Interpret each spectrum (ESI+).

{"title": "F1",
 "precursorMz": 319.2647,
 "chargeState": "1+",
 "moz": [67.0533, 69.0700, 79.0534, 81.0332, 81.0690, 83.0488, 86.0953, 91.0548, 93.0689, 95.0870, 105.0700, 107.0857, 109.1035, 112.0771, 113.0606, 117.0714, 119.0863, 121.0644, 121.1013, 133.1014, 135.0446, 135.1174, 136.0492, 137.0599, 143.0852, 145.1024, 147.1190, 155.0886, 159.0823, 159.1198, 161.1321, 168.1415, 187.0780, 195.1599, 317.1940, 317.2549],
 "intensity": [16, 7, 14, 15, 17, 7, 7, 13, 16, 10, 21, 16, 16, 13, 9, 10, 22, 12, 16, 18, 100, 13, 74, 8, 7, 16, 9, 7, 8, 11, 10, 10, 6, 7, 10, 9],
 "label": ["C5H7+", "C5H9+", "C6H7+", "C5H5O+", "C6H9+", "C5H7O+", "", "C7H7+", "C7H9+", "C7H11+", "C8H9+", "C8H11+", "C8H13+", "", "C6H9O2+", "C9H9+", "C9H11+", "C8H9O+", "C9H13+", "C10H13+", "C8H7O2+", "C10H15+", "", "C8H9O2+", "C11H11+", "C11H13+", "C11H15+", "", "C11H11O+", "C12H15+", "C12H17+", "", "", "", "", ""]}
Annotation: Ion formula C21H35O2+; adduct and structure open. Confidence 1.00. Eluted at 5.2 min.
Candidates for C21H34O2 [M+H]+, with the chance of each: 3alpha-hydroxy-5alpha-pregnan-20-one, CC(=O)C1CCC2C3CCC4CC(O)CCC4(C)C3CCC12C 12%; other 88%

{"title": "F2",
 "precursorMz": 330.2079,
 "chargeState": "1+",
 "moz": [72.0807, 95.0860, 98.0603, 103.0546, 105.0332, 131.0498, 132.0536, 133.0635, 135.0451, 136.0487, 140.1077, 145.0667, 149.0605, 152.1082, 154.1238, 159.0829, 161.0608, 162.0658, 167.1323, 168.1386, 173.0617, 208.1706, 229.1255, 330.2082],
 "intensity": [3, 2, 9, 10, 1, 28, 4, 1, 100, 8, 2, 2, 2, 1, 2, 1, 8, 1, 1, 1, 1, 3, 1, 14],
 "label": ["", "", "C5H8NO+", "C8H7+", "", "C9H7O+", "", "", "C8H7O2+", "", "", "", "", "", "", "", "C10H9O2+", "", "", "", "", "", "", "precursor"]}
Annotation: Ion formula C20H28NO3+; adduct and structure open. Likely class: Benzodioxoles. Confidence 1.00. Eluted at 5.4 min.

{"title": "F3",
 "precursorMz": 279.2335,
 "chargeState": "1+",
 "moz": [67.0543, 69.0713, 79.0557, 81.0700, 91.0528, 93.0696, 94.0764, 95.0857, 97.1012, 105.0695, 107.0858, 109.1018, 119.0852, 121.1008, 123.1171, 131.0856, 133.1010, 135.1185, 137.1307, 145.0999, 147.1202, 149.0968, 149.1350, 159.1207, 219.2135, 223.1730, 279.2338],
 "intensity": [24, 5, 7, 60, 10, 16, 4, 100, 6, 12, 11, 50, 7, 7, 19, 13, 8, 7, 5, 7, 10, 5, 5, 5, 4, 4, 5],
 "label": ["C5H7+", "C5H9+", "C6H7+", "C6H9+", "", "C7H9+", "", "C7H11+", "C7H13+", "C8H9+", "C8H11+", "C8H13+", "C9H11+", "C9H13+", "C9H15+", "C10H11+", "C10H13+", "C10H15+", "", "", "", "C10H13O+", "C11H17+", "", "", "C14H23O2+ loss of C4H8", "precursor"]}
Annotation: Lipid FA 18:3 (C18H30O2, [M+H]+), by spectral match. Double-bond position and branching are not determined. (fatty acid). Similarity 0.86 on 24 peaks. Eluted at 5.4 min.

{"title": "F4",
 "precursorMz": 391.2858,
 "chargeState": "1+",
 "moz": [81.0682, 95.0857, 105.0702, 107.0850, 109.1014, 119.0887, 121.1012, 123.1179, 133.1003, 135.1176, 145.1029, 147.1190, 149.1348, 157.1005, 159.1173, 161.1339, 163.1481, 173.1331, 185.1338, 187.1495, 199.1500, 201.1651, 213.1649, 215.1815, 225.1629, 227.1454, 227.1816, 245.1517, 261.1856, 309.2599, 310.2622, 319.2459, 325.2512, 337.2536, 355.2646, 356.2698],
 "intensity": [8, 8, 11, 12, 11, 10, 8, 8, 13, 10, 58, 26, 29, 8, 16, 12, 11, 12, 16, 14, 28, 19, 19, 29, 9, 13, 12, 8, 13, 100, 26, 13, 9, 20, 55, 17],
 "label": ["", "C7H11+", "C8H9+", "C8H11+", "C8H13+", "", "C9H13+", "", "C10H13+", "C10H15+", "C11H13+", "C11H15+", "C11H17+", "C12H13+", "C12H15+", "C12H17+", "C12H19+", "C13H17+", "C14H17+", "C14H19+", "C15H19+", "C15H21+", "C16H21+", "C16H23+", "", "", "C17H23+", "", "", "C23H33+ loss of CH6O4", "", "C24H31+ loss of H8O4", "", "C24H33O+ loss of 3 H2O", "C24H35O2+ loss of 2 H2O", ""]}
Annotation: 12-Ketolithocholic acid, C24H38O4, [M+H]+, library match (level 2). SMILES CC(CCC(=O)O)C1CCC2C3CCC4CC(O)CCC4(C)C3CC(=O)C12C. (Lipids and lipid-like molecules > Steroids and steroid derivatives). Eluted at 5.3 min.

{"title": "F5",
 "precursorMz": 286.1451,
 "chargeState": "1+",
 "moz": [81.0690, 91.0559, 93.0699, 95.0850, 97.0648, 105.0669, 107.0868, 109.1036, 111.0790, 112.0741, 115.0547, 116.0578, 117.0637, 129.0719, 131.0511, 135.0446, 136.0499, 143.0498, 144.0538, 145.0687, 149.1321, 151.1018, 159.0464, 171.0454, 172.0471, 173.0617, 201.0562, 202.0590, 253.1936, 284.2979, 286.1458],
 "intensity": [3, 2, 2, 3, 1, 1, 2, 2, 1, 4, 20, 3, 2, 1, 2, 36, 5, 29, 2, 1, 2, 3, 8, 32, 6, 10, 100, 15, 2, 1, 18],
 "label": ["", "", "", "", "", "", "", "", "", "", "C9H7+", "", "", "", "", "C8H7O2+", "", "C10H7O+", "", "", "", "", "C10H7O2+", "C11H7O2+", "", "C11H9O2+ (piece *C=CC=Cc1ccc2c(c1)OCO2)", "C12H9O3+ (piece *C(=O)C=CC=Cc1ccc2c(c1)OCO2)", "", "", "", "precursor"]}
Annotation: [M+H]+, C17H19NO3, O=C(C=CC=Cc1ccc2c(c1)OCO2)N1CCCCC1, Piperine [level 2]. Class: Alkaloids and derivatives. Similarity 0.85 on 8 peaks. Eluted at 5.3 min.

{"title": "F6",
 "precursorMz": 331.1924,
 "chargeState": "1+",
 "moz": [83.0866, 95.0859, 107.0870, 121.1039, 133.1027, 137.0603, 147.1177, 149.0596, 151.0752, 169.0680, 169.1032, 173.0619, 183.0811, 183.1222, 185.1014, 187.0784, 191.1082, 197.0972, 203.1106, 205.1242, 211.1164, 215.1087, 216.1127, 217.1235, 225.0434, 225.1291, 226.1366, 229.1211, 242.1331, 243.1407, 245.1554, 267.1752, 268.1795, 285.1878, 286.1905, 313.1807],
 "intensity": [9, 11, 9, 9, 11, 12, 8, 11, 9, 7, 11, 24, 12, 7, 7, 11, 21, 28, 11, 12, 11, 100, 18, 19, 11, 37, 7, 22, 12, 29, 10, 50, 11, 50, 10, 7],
 "label": ["", "", "", "", "", "", "", "C9H9O2+", "", "C12H9O+", "C13H13+", "C11H9O2+", "C13H11O+", "", "", "C12H11O2+", "C12H15O2+", "C14H13O+", "", "C13H17O2+", "", "C14H15O2+", "", "C14H17O2+", "", "C16H17O+", "", "", "", "C16H19O2+ loss of C4H8O2", "C16H21O2+ loss of C4H6O2", "C19H23O+ loss of CH2O2 + H2O", "", "C19H25O2+ loss of CH2O2", "", "C20H25O3+ loss of H2O"]}
Annotation: C20H26O4, [M+H]+: carnosol or an isomer (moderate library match). Oc1c(C(C)C)cc2c(c1O)C13CCCC(C)(C)C1CC2OC3=O. (Prenol lipids). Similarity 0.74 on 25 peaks. Eluted at 5.2 min.

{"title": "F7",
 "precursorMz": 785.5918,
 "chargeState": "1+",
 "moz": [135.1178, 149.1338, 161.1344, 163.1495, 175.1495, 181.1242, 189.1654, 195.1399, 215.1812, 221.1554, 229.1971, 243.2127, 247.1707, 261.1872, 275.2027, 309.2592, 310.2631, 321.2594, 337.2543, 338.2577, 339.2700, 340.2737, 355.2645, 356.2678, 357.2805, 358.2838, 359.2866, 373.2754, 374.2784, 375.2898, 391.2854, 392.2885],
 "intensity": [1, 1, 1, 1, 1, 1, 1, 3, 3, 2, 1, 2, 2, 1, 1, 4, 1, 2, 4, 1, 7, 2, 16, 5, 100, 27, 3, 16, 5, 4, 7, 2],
 "label": ["", "", "", "", "", "", "", "", "", "", "", "", "", "", "", "C23H33+", "", "", "", "", "C24H35O+", "", "C24H35O2+", "", "C24H37O2+", "", "", "C24H37O3+", "", "", "C24H39O4+", ""]}
Annotation: Ion formula C48H81O8+; adduct and structure open. Likely class: Steroids and steroid derivatives. Confidence 1.00. Eluted at 5.1 min.
Candidates for C24H40O4 [2M+H]+, with the chance of each: Deoxycholic acid, CC(CCC(=O)O)C1CCC2C3CCC4CC(O)CCC4(C)C3CC(O)C12C 30%; ChenoDeoxyCholic acid, CC(CCC(=O)O)C1CCC2C3C(O)CC4CC(O)CCC4(C)C3CCC12C 13%; Hyodeoxycholic acid, CC(CCC(=O)O)C1CCC2C3CC(O)C4CC(O)CCC4(C)C3CCC12C 5%; CC(CCC(=O)O)C1CCC2C3CCC4CC(O)CCC4(C)C3C(O)CC12C 4%; 1beta,3alpha-Dihydroxy-5beta-cholan-24-oic Acid, CC(CCC(=O)O)C1CCC2C3CCC4CC(O)CC(O)C4(C)C3CCC12C 3%; other 45%

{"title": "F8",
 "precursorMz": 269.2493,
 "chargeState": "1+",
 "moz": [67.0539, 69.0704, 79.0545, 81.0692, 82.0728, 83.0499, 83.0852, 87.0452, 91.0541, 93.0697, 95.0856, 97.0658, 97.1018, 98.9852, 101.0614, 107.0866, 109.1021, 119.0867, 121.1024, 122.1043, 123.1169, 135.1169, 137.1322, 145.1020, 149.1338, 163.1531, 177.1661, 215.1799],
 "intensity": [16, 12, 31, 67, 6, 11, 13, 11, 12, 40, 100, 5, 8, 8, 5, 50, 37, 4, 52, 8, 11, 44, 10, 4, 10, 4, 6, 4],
 "label": ["C5H7+", "C5H9+", "C6H7+", "C6H9+", "", "C5H7O+", "C6H11+", "C4H7O2+", "C7H7+", "C7H9+", "C7H11+", "C6H9O+", "C7H13+", "", "C5H9O2+", "C8H11+", "C8H13+", "C9H11+", "C9H13+", "", "C9H15+", "C10H15+", "C10H17+", "", "", "", "", ""]}
Annotation: Ion formula C17H33O2+; adduct and structure open. Confidence 1.00. Eluted at 5.5 min.

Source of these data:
Organism: Homo sapiens
Instrument: maXis
Sample: method: positive polarity, maXis Q-TOF; material: homogenized human fecal material
Study: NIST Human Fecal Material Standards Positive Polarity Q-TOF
